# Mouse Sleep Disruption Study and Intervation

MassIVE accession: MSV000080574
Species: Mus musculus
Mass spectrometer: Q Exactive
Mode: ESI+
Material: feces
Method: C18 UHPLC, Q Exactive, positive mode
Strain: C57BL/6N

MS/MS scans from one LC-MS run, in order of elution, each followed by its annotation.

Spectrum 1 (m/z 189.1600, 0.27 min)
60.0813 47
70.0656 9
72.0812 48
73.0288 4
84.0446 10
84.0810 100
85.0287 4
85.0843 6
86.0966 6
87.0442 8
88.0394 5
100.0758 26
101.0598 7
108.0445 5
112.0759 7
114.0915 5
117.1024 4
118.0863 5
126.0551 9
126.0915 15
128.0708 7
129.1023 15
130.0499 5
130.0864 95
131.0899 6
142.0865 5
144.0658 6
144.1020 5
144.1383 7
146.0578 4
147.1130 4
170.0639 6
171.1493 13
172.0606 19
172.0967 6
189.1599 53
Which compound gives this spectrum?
The ion is C9H21N2O2+.
Peaks:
  189.1599 = C9H21N2O2+ (precursor)
  171.1493 = C9H19N2O+
  147.1130 = C6H15N2O2+
  144.1383 = C8H18NO+
  144.1020 = C7H14NO2+
  130.0864 = C6H12NO2+
  129.1023 = C6H13N2O+
  126.0915 = C7H12NO+
  118.0863 = C5H12NO2+
  117.1024 = C5H13N2O+
  114.0915 = C6H12NO+
  112.0759 = C6H10NO+
  101.0598 = C5H9O2+
  100.0758 = C5H10NO+
  88.0394 = C3H6NO2+
  87.0442 = C4H7O2+
  86.0966 = C5H12N+
  85.0287 = C4H5O2+
  84.0810 = C5H10N+
  84.0446 = C4H6NO+
  72.0812 = C4H10N+
  70.0656 = C4H8N+
  60.0813 = C3H10N+

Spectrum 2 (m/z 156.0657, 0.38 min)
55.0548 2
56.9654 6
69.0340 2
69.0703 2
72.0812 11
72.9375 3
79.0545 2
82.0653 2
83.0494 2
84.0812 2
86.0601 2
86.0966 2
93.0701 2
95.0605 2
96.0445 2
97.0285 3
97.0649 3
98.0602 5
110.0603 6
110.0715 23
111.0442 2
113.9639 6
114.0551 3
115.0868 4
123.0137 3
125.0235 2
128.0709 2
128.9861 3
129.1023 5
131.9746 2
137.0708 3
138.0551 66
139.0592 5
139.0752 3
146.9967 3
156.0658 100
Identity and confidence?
The ion is C7H10NO3+.
Peaks:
  156.0658 = C7H10NO3+ (precursor)
  138.0551 = C7H8NO2+
  114.0551 = C5H8NO2+
  110.0603 = C6H8NO+
  98.0602 = C5H8NO+
  97.0649 = C6H9O+
  97.0285 = C5H5O2+
  72.0812 = C4H10N+

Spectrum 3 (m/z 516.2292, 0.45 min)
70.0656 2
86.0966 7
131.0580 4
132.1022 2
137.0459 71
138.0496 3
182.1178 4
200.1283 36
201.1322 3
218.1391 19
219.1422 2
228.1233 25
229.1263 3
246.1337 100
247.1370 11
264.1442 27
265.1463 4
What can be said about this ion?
Not annotated.

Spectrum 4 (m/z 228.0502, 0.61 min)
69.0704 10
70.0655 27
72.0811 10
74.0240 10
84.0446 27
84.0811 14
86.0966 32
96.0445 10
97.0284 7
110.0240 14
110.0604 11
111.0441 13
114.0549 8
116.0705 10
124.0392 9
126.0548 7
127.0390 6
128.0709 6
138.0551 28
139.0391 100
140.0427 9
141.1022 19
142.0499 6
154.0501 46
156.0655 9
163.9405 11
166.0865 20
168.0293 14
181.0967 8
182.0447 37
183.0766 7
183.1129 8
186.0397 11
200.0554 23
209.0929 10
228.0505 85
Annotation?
Ion C9H10NO6+, likely [M+H]+ of C9H9NO6; structure open.
Peaks:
  228.0505 = C9H10NO6+ (precursor)
  200.0554 = C8H10NO5+
  186.0397 = C7H8NO5+
  182.0447 = C8H8NO4+
  168.0293 = C7H6NO4+
  156.0655 = C7H10NO3+
  154.0501 = C7H8NO3+
  142.0499 = C6H8NO3+
  139.0391 = C7H7O3+
  138.0551 = C7H8NO2+
  128.0709 = C6H10NO2+
  127.0390 = C6H7O3+
  126.0548 = C6H8NO2+
  124.0392 = C6H6NO2+
  114.0549 = C5H8NO2+
  111.0441 = C6H7O2+
  110.0604 = C6H8NO+
  110.0240 = C5H4NO2+
  97.0284 = C5H5O2+
  96.0445 = C5H6NO+
  84.0446 = C4H6NO+
  74.0240 = C2H4NO2+

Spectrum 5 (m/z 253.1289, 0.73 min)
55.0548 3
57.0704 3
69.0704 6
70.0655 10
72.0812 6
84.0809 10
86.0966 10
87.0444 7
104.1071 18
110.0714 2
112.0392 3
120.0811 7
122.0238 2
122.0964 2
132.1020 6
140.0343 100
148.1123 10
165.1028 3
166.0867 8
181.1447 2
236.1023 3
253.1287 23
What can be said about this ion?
Best ion formula, uncertain: C11H17N4O3+.
Peaks:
  253.1287 = C11H17N4O3+ (precursor)
  166.0867 = C9H12NO2+
  148.1123 = C10H14N+
  140.0343 = C6H6NO3+
  132.1020 = C6H14NO2+
  120.0811 = C8H10N+
  104.1071 = C5H14NO+
  87.0444 = C4H7O2+
  86.0966 = C5H12N+
  84.0809 = C5H10N+
  72.0812 = C4H10N+
  70.0655 = C4H8N+
  69.0704 = C5H9+

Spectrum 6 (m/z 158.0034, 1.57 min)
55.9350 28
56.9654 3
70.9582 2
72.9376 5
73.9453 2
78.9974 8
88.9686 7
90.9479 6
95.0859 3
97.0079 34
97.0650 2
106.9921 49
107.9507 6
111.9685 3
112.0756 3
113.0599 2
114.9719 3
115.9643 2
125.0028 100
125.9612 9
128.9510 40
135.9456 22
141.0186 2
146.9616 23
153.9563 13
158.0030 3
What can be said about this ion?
No annotation.

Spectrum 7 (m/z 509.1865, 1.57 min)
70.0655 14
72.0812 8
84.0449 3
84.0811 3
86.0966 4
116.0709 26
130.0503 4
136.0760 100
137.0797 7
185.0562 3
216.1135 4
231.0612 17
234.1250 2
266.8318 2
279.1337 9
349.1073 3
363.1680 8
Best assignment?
Ion C22H29N4O10+, likely [M+H]+ of C22H28N4O10; structure open.
Possible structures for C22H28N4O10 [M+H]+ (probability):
  0.19 NC(CC(=O)O)C(=O)NC(CC(=O)O)C(=O)NC(Cc1ccc(O)cc1)C(=O)N1CCCC1C(=O)O (in silico)
  0.81 something else
Peaks:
  363.1680 = C17H23N4O5+
  279.1337 = C14H19N2O4+
  231.0612 = C8H11N2O6+
  216.1135 = C12H14N3O+
  136.0760 = C8H10NO+
  116.0709 = C5H10NO2+
  86.0966 = C5H12N+
  72.0812 = C4H10N+
  70.0655 = C4H8N+

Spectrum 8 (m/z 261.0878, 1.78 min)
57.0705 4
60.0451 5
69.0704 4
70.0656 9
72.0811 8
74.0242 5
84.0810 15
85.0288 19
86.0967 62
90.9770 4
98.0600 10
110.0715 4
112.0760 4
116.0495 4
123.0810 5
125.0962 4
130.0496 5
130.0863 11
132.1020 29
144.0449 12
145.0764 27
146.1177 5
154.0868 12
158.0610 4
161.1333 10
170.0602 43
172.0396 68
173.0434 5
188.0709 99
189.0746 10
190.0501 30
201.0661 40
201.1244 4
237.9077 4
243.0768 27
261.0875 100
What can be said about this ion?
Ion C13H13N2O4+, likely [M+H]+ of C13H12N2O4; structure open.
Peaks:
  261.0875 = C13H13N2O4+ (precursor)
  243.0768 = C13H11N2O3+
  201.0661 = C11H9N2O2+
  190.0501 = C10H8NO3+
  188.0709 = C11H10NO2+
  172.0396 = C10H6NO2+
  170.0602 = C11H8NO+
  158.0610 = C10H8NO+
  145.0764 = C9H9N2+
  144.0449 = C9H6NO+
  130.0496 = C5H8NO3+
  116.0495 = C8H6N+
  98.0600 = C5H8NO+
  85.0288 = C4H5O2+
  74.0242 = C2H4NO2+
  70.0656 = C4H8N+
  60.0451 = C2H6NO+

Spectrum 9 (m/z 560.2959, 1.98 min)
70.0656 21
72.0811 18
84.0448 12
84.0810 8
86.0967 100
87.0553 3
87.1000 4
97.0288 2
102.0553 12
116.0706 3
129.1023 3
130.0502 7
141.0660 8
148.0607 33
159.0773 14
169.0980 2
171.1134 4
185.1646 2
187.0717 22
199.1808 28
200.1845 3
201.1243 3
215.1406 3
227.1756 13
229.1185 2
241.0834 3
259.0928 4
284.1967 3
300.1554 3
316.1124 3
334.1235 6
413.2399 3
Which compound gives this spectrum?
Ion C24H42N5O10+, likely [M+H]+ of C24H41N5O10; structure open. Likely class: Polypeptides.
Peaks:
  334.1235 = C12H20N3O8+
  227.1756 = C12H23N2O2+
  199.1808 = C11H23N2O+
  187.0717 = C7H11N2O4+
  159.0773 = C6H11N2O3+
  148.0607 = C5H10NO4+
  141.0660 = C6H9N2O2+
  130.0502 = C5H8NO3+
  102.0553 = C4H8NO2+
  86.0967 = C5H12N+
  84.0810 = C5H10N+
  84.0448 = C4H6NO+
  72.0811 = C4H10N+
  70.0656 = C4H8N+

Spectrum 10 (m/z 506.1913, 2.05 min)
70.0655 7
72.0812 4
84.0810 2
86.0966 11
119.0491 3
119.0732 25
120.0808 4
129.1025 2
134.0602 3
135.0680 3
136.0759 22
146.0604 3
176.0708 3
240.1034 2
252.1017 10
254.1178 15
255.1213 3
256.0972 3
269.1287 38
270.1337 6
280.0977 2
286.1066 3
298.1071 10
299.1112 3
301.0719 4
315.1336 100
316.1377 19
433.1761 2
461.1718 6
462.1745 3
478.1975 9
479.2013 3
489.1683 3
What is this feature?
Ion C27H28N3O7+, likely [M+H]+ of C27H27N3O7; structure open. Likely class: Carboxylic acids and derivatives.
Possible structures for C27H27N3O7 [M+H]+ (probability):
  0.14 NC1Cc2ccc(O)c(c2)Oc2ccc(cc2)CC(C(=O)O)NC(=O)C(Cc2ccc(O)cc2)NC1=O (in silico)
  0.03 NC1Cc2ccc(cc2)Oc2cc(ccc2O)CC(C(=O)O)N=C(O)C(Cc2ccc(O)cc2)N=C1O (in silico)
  0.83 something else
Peaks:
  478.1975 = C26H28N3O6+
  461.1718 = C26H25N2O6+
  315.1336 = C17H19N2O4+
  301.0719 = C16H13O6+
  298.1071 = C17H16NO4+
  269.1287 = C16H17N2O2+
  254.1178 = C16H16NO2+
  252.1017 = C16H14NO2+
  136.0759 = C8H10NO+
  119.0732 = C8H9N+•
  86.0966 = C5H12N+
  72.0812 = C4H10N+
  70.0655 = C4H8N+

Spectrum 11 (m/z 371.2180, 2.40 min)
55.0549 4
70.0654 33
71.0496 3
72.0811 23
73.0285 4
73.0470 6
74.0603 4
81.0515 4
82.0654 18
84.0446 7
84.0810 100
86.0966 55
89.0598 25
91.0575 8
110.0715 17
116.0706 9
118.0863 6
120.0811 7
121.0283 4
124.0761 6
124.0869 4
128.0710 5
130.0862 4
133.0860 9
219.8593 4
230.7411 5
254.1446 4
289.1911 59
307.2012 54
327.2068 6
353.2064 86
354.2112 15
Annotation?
Best ion formula, uncertain: C18H31N2O6+.
Peaks:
  353.2064 = C18H29N2O5+
  307.2012 = C17H27N2O3+
  289.1911 = C17H25N2O2+
  133.0860 = C6H13O3+
  130.0862 = C6H12NO2+
  128.0710 = C6H10NO2+
  124.0761 = C7H10NO+
  121.0283 = C7H5O2+
  120.0811 = C8H10N+
  118.0863 = C5H12NO2+
  116.0706 = C5H10NO2+
  89.0598 = C4H9O2+
  86.0966 = C5H12N+
  84.0810 = C5H10N+
  84.0446 = C4H6NO+
  82.0654 = C5H8N+
  74.0603 = C3H8NO+
  73.0285 = C3H5O2+
  72.0811 = C4H10N+
  70.0654 = C4H8N+

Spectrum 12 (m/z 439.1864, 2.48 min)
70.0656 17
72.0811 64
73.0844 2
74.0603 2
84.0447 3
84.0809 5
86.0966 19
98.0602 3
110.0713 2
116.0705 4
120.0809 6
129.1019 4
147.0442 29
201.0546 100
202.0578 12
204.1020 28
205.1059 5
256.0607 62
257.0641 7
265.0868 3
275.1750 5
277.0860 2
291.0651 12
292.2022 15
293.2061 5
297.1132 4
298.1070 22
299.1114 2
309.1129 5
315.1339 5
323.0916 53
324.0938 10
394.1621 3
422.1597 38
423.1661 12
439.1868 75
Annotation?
Best ion formula, uncertain: C24H27N2O6+.
Peaks:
  439.1868 = C24H27N2O6+ (precursor)
  423.1661 = C24H25NO6+•
  422.1597 = C24H24NO6+
  323.0916 = C19H15O5+
  315.1339 = C17H19N2O4+
  309.1129 = C19H17O4+
  298.1070 = C17H16NO4+
  297.1132 = C18H17O4+
  291.0651 = C18H11O4+
  275.1750 = C16H23N2O2+
  256.0607 = C14H10NO4+
  204.1020 = C12H14NO2+
  201.0546 = C12H9O3+
  147.0442 = C9H7O2+
  129.1019 = C6H13N2O+
  120.0809 = C8H10N+
  116.0705 = C5H10NO2+
  86.0966 = C5H12N+
  84.0809 = C5H10N+
  72.0811 = C4H10N+
  70.0656 = C4H8N+

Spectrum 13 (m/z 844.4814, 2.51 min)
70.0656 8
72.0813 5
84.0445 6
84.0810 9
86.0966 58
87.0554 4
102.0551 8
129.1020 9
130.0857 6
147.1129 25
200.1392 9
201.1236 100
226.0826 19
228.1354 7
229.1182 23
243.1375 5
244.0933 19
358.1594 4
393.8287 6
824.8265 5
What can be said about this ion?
Ion C37H66N9O13+, likely [M+H]+ of C37H65N9O13; structure open.
Peaks:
  243.1375 = C16H19O2+
  229.1182 = C10H17N2O4+
  228.1354 = C10H18N3O3+
  201.1236 = C9H17N2O3+
  200.1392 = C9H18N3O2+
  147.1129 = C6H15N2O2+
  130.0857 = C6H12NO2+
  129.1020 = C6H13N2O+
  102.0551 = C4H8NO2+
  86.0966 = C5H12N+
  84.0810 = C5H10N+
  84.0445 = C4H6NO+
  72.0813 = C4H10N+
  70.0656 = C4H8N+

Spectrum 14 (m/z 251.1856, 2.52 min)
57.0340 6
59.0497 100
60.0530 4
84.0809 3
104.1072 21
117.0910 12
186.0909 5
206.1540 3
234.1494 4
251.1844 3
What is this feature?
Ion C12H27O5+, likely [M+H]+ of C12H26O5; structure open.
Possible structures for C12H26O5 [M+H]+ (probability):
  0.48 Tetrapropylene glycol, CC(O)COC(C)COC(C)COC(C)CO
  0.05 CC(O)COCC(C)OC(C)COCC(C)O
  0.04 1-[2-[2-(2-hydroxypropoxy)propoxy]propoxy]propan-2-ol, CC(O)COCC(C)OCC(C)OCC(C)O
  0.04 CC(O)COC(C)COCC(C)OCC(C)O
  0.39 something else
Peaks:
  251.1844 = C12H27O5+ (precursor)
  117.0910 = C6H13O2+
  59.0497 = C3H7O+
  57.0340 = C3H5O+

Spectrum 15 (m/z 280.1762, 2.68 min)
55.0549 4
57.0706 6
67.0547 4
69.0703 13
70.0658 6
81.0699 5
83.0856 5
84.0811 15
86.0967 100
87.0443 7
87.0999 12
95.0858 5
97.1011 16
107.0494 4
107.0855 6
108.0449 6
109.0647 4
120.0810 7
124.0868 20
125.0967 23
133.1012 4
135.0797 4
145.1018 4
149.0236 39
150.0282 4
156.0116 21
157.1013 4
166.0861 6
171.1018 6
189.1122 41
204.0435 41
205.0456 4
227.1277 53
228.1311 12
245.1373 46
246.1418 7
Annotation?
The ion is C12H26NO6+.
Peaks:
  245.1373 = C12H21O5+
  227.1277 = C12H19O4+
  189.1122 = C9H17O4+
  171.1018 = C9H15O3+
  166.0861 = C9H12NO2+
  145.1018 = C11H13+
  133.1012 = C10H13+
  125.0967 = C8H13O+
  109.0647 = C7H9O+
  107.0855 = C8H11+
  97.1011 = C7H13+
  95.0858 = C7H11+
  87.0443 = C4H7O2+
  83.0856 = C6H11+
  81.0699 = C6H9+
  69.0703 = C5H9+
  67.0547 = C5H7+
  57.0706 = C4H9+
  55.0549 = C4H7+

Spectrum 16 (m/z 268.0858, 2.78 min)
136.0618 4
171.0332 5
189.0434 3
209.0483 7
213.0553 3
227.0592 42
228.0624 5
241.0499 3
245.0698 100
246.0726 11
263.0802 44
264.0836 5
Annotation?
Unknown.

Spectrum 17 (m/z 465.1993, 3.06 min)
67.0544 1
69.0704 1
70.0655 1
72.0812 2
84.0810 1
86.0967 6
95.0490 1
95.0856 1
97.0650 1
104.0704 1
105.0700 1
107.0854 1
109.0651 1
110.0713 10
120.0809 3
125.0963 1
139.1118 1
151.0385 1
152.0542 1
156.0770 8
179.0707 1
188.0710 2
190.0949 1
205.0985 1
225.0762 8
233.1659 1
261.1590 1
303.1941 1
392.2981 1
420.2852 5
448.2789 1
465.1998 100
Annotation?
Ion C24H30N2NaO6+, likely [M+Na]+ of C24H30N2O6; structure open. This ion alone may not settle the call.
Peaks:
  465.1998 = C24H30N2NaO6+ (precursor)
  233.1659 = C14H21N2O+
  225.0762 = C11H13O5+
  188.0710 = C11H10NO2+
  179.0707 = C10H11O3+
  151.0385 = C8H7O3+
  139.1118 = C9H15O+
  125.0963 = C8H13O+
  120.0809 = C8H10N+
  109.0651 = C7H9O+
  107.0854 = C8H11+
  105.0700 = C8H9+
  104.0704 = C4H10NO2+
  97.0650 = C6H9O+
  95.0856 = C7H11+
  95.0490 = C6H7O+
  86.0967 = C5H12N+
  84.0810 = C5H10N+
  72.0812 = C4H10N+
  70.0655 = C4H8N+
  69.0704 = C5H9+
  67.0544 = C5H7+

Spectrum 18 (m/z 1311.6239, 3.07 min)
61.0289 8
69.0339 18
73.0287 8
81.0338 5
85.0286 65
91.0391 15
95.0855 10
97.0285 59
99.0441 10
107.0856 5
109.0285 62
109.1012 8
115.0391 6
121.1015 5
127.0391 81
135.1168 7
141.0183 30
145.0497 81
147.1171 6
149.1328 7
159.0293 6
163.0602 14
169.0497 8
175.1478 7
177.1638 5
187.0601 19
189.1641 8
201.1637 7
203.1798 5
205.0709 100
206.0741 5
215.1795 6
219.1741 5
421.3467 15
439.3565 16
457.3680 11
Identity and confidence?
The ion is C61H99O30+.
Peaks:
  457.3680 = C30H49O3+
  439.3565 = C30H47O2+
  421.3467 = C30H45O+
  219.1741 = C15H23O+
  215.1795 = C16H23+
  205.0709 = C8H13O6+
  203.1798 = C15H23+
  201.1637 = C15H21+
  189.1641 = C14H21+
  187.0601 = C8H11O5+
  177.1638 = C13H21+
  175.1478 = C13H19+
  169.0497 = C8H9O4+
  163.0602 = C6H11O5+
  159.0293 = C6H7O5+
  149.1328 = C11H17+
  147.1171 = C11H15+
  145.0497 = C6H9O4+
  141.0183 = C6H5O4+
  135.1168 = C10H15+
  127.0391 = C6H7O3+
  121.1015 = C9H13+
  115.0391 = C5H7O3+
  109.1012 = C8H13+
  109.0285 = C6H5O2+
  107.0856 = C8H11+
  99.0441 = C5H7O2+
  97.0285 = C5H5O2+
  95.0855 = C7H11+
  91.0391 = C3H7O3+
  85.0286 = C4H5O2+
  81.0338 = C5H5O+
  73.0287 = C3H5O2+
  69.0339 = C4H5O+
  61.0289 = C2H5O2+
